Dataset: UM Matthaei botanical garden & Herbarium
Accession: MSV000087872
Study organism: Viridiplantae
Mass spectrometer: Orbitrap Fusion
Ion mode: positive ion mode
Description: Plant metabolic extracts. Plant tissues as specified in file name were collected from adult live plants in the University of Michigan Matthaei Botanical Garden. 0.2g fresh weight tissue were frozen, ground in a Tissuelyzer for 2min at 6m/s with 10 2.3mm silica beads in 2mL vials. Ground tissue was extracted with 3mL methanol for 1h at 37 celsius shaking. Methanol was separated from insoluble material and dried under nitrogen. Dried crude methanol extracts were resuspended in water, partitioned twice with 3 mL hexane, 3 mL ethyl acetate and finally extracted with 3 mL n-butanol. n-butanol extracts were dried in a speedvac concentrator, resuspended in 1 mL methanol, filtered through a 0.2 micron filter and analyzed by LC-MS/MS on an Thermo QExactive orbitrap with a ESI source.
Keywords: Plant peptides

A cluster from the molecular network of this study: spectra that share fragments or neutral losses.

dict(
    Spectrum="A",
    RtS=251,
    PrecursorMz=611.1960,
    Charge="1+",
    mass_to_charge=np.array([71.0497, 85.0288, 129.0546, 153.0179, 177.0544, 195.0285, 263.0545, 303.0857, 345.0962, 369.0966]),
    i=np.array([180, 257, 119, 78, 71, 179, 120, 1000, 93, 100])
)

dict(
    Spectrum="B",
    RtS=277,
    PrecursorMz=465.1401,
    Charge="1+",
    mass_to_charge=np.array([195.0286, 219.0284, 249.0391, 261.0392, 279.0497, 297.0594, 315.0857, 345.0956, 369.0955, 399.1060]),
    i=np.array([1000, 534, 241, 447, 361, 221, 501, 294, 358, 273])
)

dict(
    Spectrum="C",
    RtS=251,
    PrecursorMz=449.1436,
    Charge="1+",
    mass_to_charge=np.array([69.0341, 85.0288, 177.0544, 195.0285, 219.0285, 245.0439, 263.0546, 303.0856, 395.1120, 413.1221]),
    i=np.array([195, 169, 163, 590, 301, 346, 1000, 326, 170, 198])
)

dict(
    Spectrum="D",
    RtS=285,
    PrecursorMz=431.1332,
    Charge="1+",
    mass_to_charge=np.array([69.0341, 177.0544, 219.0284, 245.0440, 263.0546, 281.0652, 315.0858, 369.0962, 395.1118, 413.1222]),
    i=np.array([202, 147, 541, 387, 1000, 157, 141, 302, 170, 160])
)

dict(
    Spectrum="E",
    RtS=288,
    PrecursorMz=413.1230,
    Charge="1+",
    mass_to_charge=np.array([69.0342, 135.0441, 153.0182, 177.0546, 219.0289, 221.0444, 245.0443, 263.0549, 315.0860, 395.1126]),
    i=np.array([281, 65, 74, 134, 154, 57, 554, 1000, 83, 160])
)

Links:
A = C +C6H10O5 (162.0524)
C = D +H2O (18.0104)
C = E +H4O2 (36.0205)
B = C +O (15.9965)

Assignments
A: Neohesperidin, COc1ccc(C2CC(=O)c3c(O)cc(OC4OC(CO)C(O)C(O)C4OC4OC(C)C(O)C(O)C4O)cc3O2)cc1O or a close isomer (C28H34O15, [M+H]+). Confidence 1.00.
C: The ion is C22H25O10+. Likely class: Flavonoids. Confidence 1.00.
D: The ion is C22H23O9+. Likely class: Flavonoids.
E: The ion is C22H21O8+. Confidence 0.98.
B: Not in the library, but it fragments like 2-(3,4-dihydroxyphenyl)-5,7-dihydroxy-6-[3,4,5-trihydroxy-6-(hydroxymethyl)oxan-2-yl]-2,3-dihydrochromen-4-one (O=C1CC(c2ccc(O)c(O)c2)Oc2cc(O)c(C3OC(CO)C(O)C(O)C3O)c(O)c21) offset by +14.0157 = +CH2. (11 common, 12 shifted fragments) Formula C22H24O11, [M+H]+. The link is tentative.
